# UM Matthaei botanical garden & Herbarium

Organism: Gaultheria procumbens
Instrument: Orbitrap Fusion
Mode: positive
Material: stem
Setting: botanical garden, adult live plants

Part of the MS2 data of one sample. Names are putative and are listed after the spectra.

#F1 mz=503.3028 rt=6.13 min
m/z: 58.9770 | I: 3; m/z: 65.9071 | I: 3; m/z: 139.0753 | I: 8 C8H11O2+; m/z: 157.9660 | I: 2; m/z: 177.0907 | I: 7 C11H13O2+; m/z: 213.1639 | I: 4; m/z: 229.1586 | I: 3; m/z: 237.1636 | I: 3; m/z: 251.1811 | I: 4; m/z: 269.1895 | I: 7 C19H25O+; m/z: 287.2010 | I: 11 C19H27O2+; m/z: 299.0632 | I: 5; m/z: 334.7816 | I: 10; m/z: 389.2511 | I: 4; m/z: 407.2578 | I: 7 C27H35O3+ loss of C2H8O4; m/z: 425.2699 | I: 24 C27H37O4+ loss of C2H6O3; m/z: 443.2793 | I: 100 C27H39O5+ loss of C2H4O2
#F2 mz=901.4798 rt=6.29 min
m/z: 85.0290 | I: 33 C4H5O2+; m/z: 91.0397 | I: 5 C3H7O3+; m/z: 97.0293 | I: 8 C5H5O2+; m/z: 113.0601 | I: 7 C6H9O2+; m/z: 119.0852 | I: 4; m/z: 127.0390 | I: 14 C6H7O3+; m/z: 145.0500 | I: 27 C6H9O4+; m/z: 163.0599 | I: 5 C6H11O5+; m/z: 193.0526 | I: 4; m/z: 222.7473 | I: 4; m/z: 255.2106 | I: 100 C19H27+; m/z: 273.2212 | I: 41 C19H29O+; m/z: 334.8217 | I: 10; m/z: 334.8652 | I: 12; m/z: 359.0070 | I: 4; m/z: 379.2983 | I: 8 C27H39O+; m/z: 397.3091 | I: 10 C27H41O2+; m/z: 435.2782 | I: 5; m/z: 577.3779 | I: 4; m/z: 639.0751 | I: 5; m/z: 670.4991 | I: 5; m/z: 746.3092 | I: 5
#F3 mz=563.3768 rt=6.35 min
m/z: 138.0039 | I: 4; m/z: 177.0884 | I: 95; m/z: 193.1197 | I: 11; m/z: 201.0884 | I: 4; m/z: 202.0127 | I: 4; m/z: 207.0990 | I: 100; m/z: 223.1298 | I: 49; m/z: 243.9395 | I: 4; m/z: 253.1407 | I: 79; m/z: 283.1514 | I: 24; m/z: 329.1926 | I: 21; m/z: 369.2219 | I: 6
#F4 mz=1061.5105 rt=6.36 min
m/z: 75.0442 | I: 2; m/z: 90.1123 | I: 3; m/z: 115.0386 | I: 3; m/z: 151.0391 | I: 3; m/z: 225.1633 | I: 3; m/z: 250.1716 | I: 3; m/z: 268.1841 | I: 5; m/z: 345.1853 | I: 5 C24H25O2+; m/z: 361.4341 | I: 3; m/z: 363.1960 | I: 18 C24H27O3+; m/z: 381.2059 | I: 100 C24H29O4+; m/z: 381.4618 | I: 3; m/z: 394.3844 | I: 3; m/z: 399.2159 | I: 6 C24H31O5+; m/z: 513.2485 | I: 4; m/z: 531.2601 | I: 10; m/z: 734.3111 | I: 3; m/z: 1029.6191 | I: 3
#F5 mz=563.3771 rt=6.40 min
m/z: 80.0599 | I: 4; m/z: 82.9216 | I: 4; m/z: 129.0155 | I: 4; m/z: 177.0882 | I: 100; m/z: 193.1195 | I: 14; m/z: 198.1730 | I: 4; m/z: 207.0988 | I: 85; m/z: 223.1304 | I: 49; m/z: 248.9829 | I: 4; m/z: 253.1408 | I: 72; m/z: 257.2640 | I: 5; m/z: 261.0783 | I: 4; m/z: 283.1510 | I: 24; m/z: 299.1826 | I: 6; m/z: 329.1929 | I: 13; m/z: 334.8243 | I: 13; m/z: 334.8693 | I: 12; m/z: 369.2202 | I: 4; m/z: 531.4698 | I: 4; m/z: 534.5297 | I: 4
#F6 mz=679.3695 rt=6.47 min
m/z: 85.0290 | I: 10 C4H5O2+; m/z: 105.0183 | I: 5 C3H5O4+; m/z: 109.0289 | I: 6 C6H5O2+; m/z: 121.1011 | I: 2; m/z: 127.0391 | I: 17 C6H7O3+; m/z: 129.0547 | I: 3; m/z: 145.0495 | I: 7 C6H9O4+; m/z: 145.1011 | I: 4; m/z: 147.1169 | I: 6 C11H15+; m/z: 159.0286 | I: 3; m/z: 159.1170 | I: 5 C12H15+; m/z: 161.1323 | I: 14 C12H17+; m/z: 173.1321 | I: 3; m/z: 231.0504 | I: 6 C9H11O7+; m/z: 255.2106 | I: 100 C19H27+; m/z: 257.2258 | I: 2; m/z: 273.2215 | I: 11 C19H29O+; m/z: 395.2980 | I: 3; m/z: 431.3141 | I: 3; m/z: 521.2747 | I: 32 C28H41O9+; m/z: 635.3784 | I: 3; m/z: 679.3696 | I: 18 C36H55O12+ (precursor)
#F7 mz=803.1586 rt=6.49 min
m/z: 89.0582 | I: 4; m/z: 121.0285 | I: 100 C7H5O2+; m/z: 143.0102 | I: 10 C7H4NaO2+; m/z: 186.0992 | I: 5; m/z: 219.9261 | I: 5; m/z: 279.0963 | I: 5; m/z: 334.8297 | I: 20; m/z: 334.8976 | I: 11; m/z: 407.0746 | I: 9; m/z: 545.1080 | I: 11; m/z: 590.4556 | I: 5; m/z: 665.1242 | I: 35 C34H26NaO13+; m/z: 691.5775 | I: 7; m/z: 803.1593 | I: 19 C41H32NaO16+ (precursor)
#F8 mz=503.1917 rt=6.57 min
m/z: 85.0289 | I: 6 C4H5O2+; m/z: 137.0598 | I: 100 C8H9O2+; m/z: 161.0598 | I: 21 C10H9O2+; m/z: 175.0755 | I: 42 C11H11O2+; m/z: 187.0752 | I: 12 C12H11O2+; m/z: 199.0755 | I: 10 C13H11O2+; m/z: 251.1067 | I: 13 C17H15O2+; m/z: 259.0748 | I: 3; m/z: 261.0924 | I: 2; m/z: 263.1071 | I: 5 C18H15O2+; m/z: 279.1015 | I: 23 C18H15O3+; m/z: 291.1016 | I: 17 C19H15O3+; m/z: 292.1088 | I: 3; m/z: 299.0584 | I: 2; m/z: 311.0914 | I: 3; m/z: 311.1277 | I: 47 C19H19O4+; m/z: 323.1279 | I: 24 C20H19O4+; m/z: 334.8080 | I: 3; m/z: 334.8482 | I: 6; m/z: 341.1396 | I: 3; m/z: 423.3263 | I: 2; m/z: 444.3920 | I: 2
#F9 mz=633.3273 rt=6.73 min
m/z: 69.0341 | I: 28 C4H5O+; m/z: 85.0290 | I: 18 C4H5O2+; m/z: 87.0447 | I: 31 C4H7O2+; m/z: 97.0288 | I: 31 C5H5O2+; m/z: 115.0393 | I: 44 C5H7O3+; m/z: 133.0497 | I: 22 C5H9O4+; m/z: 145.1013 | I: 12 C11H13+; m/z: 157.1013 | I: 17 C12H13+; m/z: 159.1169 | I: 20 C12H15+; m/z: 171.1170 | I: 10 C13H15+; m/z: 195.1165 | I: 9 C15H15+; m/z: 333.1847 | I: 43 C23H25O2+; m/z: 335.2000 | I: 15 C23H27O2+; m/z: 345.1851 | I: 71 C24H25O2+; m/z: 351.1956 | I: 23 C23H27O3+; m/z: 363.1947 | I: 73 C24H27O3+; m/z: 381.2056 | I: 33 C24H29O4+; m/z: 409.1995 | I: 16 C25H29O5+; m/z: 455.2793 | I: 14 C28H39O5+; m/z: 483.2743 | I: 100 C29H39O6+; m/z: 501.2841 | I: 26 C29H41O7+; m/z: 633.3276 | I: 70 C34H49O11+ (precursor)
#F10 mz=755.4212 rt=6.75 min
m/z: 69.0345 | I: 3; m/z: 82.9174 | I: 3; m/z: 82.9615 | I: 3; m/z: 85.0289 | I: 28 C4H5O2+; m/z: 97.0287 | I: 7 C5H5O2+; m/z: 127.0390 | I: 7 C6H7O3+; m/z: 145.0497 | I: 17 C6H9O4+; m/z: 147.1167 | I: 4 C11H15+; m/z: 239.9232 | I: 3; m/z: 255.2104 | I: 100 C19H27+; m/z: 273.2216 | I: 25 C19H29O+; m/z: 290.9781 | I: 3; m/z: 312.0668 | I: 3; m/z: 334.8346 | I: 5; m/z: 334.8693 | I: 6; m/z: 334.9016 | I: 3; m/z: 338.2822 | I: 3; m/z: 362.3393 | I: 3; m/z: 413.3067 | I: 6 C27H41O3+; m/z: 435.2724 | I: 5 C25H39O6+; m/z: 737.4132 | I: 3; m/z: 746.2495 | I: 5
#F11 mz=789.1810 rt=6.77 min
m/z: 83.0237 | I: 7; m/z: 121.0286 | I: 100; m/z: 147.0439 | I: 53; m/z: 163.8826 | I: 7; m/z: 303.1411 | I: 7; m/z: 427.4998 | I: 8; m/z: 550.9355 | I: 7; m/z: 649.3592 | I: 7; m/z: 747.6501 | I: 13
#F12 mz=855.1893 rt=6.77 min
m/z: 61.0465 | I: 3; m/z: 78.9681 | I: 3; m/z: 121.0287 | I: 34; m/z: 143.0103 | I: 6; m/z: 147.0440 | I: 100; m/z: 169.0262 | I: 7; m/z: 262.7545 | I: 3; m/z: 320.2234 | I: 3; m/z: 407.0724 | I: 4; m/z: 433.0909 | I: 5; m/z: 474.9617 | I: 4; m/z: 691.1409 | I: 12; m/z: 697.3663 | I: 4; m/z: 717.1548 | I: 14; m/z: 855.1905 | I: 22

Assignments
F1 (503.3028): Ion formula C29H43O7+; adduct and structure open.
F2 (901.4798): Ion formula C45H73O18+; adduct and structure open. Class: Steroids and steroid derivatives.
F3 (563.3768): No confident match or formula.
F4 (1061.5105): Ion formula C58H77O18+; adduct and structure open.
F5 (563.3771): No annotation.
F6 (679.3695): Ion formula C36H55O12+; adduct and structure open. Class: Steroids and steroid derivatives.
F7 (803.1586): Likely formula C41H32O16 ([M+Na]+, ion C41H32NaO16+).
Possible structures for C41H32O16 [M+Na]+ (probability): O=C(OCC1OC(OC(=O)c2ccc(O)cc2)C(OC(=O)c2ccc(O)cc2)C(OC(=O)c2ccc(O)cc2)C1OC(=O)c1ccc(O)cc1)c1ccc(O)cc1: 0.48; O=C(OCC1OC(OC(=O)c2ccccc2O)C(OC(=O)c2ccccc2O)C(OC(=O)c2ccccc2O)C1OC(=O)c1ccccc1O)c1ccccc1O: 0.09; O=C(OCC1OC(OC(=O)c2cccc(O)c2)C(OC(=O)c2cccc(O)c2)C(OC(=O)c2cccc(O)c2)C1OC(=O)c1cccc(O)c1)c1cccc(O)c1: 0.05; other: 0.38
F8 (503.1917): Ion formula C26H31O10+; adduct and structure open.
F9 (633.3273): Ion formula C34H49O11+; adduct and structure open. Class: Steroids and steroid derivatives.
F10 (755.4212): Ion formula C39H63O14+; adduct and structure open. Class: Steroids and steroid derivatives.
F11 (789.1810): Unassigned.
F12 (855.1893): Unassigned.
